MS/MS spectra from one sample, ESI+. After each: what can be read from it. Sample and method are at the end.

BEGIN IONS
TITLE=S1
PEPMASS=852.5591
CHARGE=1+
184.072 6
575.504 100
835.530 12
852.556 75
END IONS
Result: Likely formula C43H79O13P ([M+NH4]+, ion C43H83NO13P+). Confidence 0.97. Retention time: 312 s.
Peak formulas, by exact mass: 852.556: C43H83NO13P+ precursor | 835.530: C43H80O13P+ loss of NH3 | 575.504: C37H67O4+ | 184.072: C5H15NO4P+

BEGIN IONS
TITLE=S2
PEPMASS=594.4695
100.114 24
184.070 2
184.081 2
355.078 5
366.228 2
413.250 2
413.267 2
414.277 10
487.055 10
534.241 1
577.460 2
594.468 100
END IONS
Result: No confident match or formula. Retention time: 304 s.

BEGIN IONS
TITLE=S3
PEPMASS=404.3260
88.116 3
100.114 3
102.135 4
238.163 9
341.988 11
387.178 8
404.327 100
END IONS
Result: Unassigned. Retention time: 323 s.

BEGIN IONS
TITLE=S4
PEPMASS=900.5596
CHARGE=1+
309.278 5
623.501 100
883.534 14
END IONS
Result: Level 3: PI 38:6 | C47H79O13P | [M+NH4]+. Retention time: 305 s.
Peak formulas, by exact mass: 883.534: C47H80O13P+ loss of NH3 | 309.278: C20H37O2+

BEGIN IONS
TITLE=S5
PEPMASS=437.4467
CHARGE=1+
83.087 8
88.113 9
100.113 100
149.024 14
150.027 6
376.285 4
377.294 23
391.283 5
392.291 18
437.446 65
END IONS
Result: Likely formula C28H56N2O ([M+H]+, ion C28H57N2O+). Confidence 0.96. Retention time: 270 s.
Peak formulas, by exact mass: 437.446: C28H57N2O+ precursor | 100.113: C6H14N+ | 88.113: C5H14N+

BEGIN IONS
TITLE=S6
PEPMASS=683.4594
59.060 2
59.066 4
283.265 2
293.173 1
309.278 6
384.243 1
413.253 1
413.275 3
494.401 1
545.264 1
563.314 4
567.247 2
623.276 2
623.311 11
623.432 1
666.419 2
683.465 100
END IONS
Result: No annotation. Retention time: 278 s.

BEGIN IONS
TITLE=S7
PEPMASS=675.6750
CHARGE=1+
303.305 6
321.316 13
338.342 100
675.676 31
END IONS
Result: The ion is C44H87N2O2+. Confidence 0.98. Retention time: 268 s.
Peak formulas, by exact mass: 675.676: C44H87N2O2+ precursor | 338.342: C22H44NO+ | 321.316: C22H41O+ | 303.305: C22H39+

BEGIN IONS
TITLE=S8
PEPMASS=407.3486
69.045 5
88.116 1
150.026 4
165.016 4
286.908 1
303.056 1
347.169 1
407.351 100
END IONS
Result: No annotation. Retention time: 270 s.

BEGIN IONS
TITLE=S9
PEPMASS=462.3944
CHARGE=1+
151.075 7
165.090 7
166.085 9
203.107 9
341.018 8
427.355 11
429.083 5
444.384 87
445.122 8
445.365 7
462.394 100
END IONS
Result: Best ion formula, uncertain: C29H52NO3+. Confidence 0.67. Retention time: 248 s.
Peak formulas, by exact mass: 462.394: C29H52NO3+ precursor | 445.365: C29H49O3+ loss of NH3 | 444.384: C29H50NO2+ loss of H2O | 427.355: C29H47O2+ loss of H2O + NH3 | 203.107: C13H15O2+ | 151.075: C9H11O2+

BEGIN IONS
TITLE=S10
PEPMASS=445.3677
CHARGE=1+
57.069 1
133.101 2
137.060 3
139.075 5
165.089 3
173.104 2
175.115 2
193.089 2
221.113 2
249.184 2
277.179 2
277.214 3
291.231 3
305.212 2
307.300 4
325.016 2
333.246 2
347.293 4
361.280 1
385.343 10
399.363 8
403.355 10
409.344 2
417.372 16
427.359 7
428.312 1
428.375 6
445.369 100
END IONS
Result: The ion is C29H49O3+. Confidence 0.97. Retention time: 295 s.
Structure candidates for C29H48O3 [M+H]+, most likely first: 0.10 CC(=O)Oc1cc(C)c2c(c1)CCC(C)(CCCC(C)CCCC(C)CCCC(C)C)O2 | 0.04 CC(=CCC1=C(C)C(=O)C2(C)OC2(C)C1=O)CCCC(C)CCCC(C)CCCC(C)C | 0.86 not listed
Peak formulas, by exact mass: 445.369: C29H49O3+ precursor | 427.359: C29H47O2+ loss of H2O | 417.372: C28H49O2+ loss of CO | 409.344: C29H45O+ loss of 2 H2O | 403.355: C27H47O2+ loss of C2H2O | 399.363: C28H47O+ loss of CH2O2 | 347.293: C23H39O2+ loss of C6H10O | 307.300: C21H39O+ | 305.212: C19H29O3+ | 291.231: C19H31O2+ | 277.179: C17H25O3+ | 249.184: C16H25O2+ | 139.075: C8H11O2+ | 137.060: C8H9O2+ | 133.101: C10H13+ | 57.069: C4H9+

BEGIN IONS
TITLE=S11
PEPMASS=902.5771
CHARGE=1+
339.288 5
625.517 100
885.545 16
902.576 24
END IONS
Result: Likely formula C47H81O13P ([M+NH4]+, ion C47H85NO13P+). Class: Glycerophospholipids. Confidence 1.00. Retention time: 318 s.
Peak formulas, by exact mass: 902.576: C47H85NO13P+ precursor | 885.545: C47H82O13P+ loss of NH3 | 339.288: C21H39O3+

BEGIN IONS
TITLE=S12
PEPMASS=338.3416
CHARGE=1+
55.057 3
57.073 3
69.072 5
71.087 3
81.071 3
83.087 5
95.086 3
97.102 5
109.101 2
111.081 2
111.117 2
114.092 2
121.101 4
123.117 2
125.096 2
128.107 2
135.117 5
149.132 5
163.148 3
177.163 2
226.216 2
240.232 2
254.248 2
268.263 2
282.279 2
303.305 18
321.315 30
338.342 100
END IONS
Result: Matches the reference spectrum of FA 22:1 amide: C22H43NO, ion [M+H]+. Double-bond position and branching are not determined. Retention time: 266 s.
Peak formulas, by exact mass: 338.342: C22H44NO+ precursor | 321.315: C22H41O+ loss of NH3 | 303.305: C22H39+ loss of H2O + NH3 | 254.248: C16H32NO+ loss of C6H12 | 240.232: C15H30NO+ loss of C7H14 | 226.216: C14H28NO+ | 177.163: C13H21+ | 163.148: C12H19+ | 149.132: C11H17+ | 135.117: C10H15+ | 128.107: C7H14NO+ | 125.096: C8H13O+ | 123.117: C9H15+ | 121.101: C9H13+ | 114.092: C6H12NO+ | 111.117: C8H15+ | 111.081: C7H11O+ | 109.101: C8H13+ | 97.102: C7H13+ | 95.086: C7H11+ | 83.087: C6H11+ | 81.071: C6H9+

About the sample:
Organism or sample type: Rattus norvegicus
Method: RP LC-QTOF
Material: plasma
Title: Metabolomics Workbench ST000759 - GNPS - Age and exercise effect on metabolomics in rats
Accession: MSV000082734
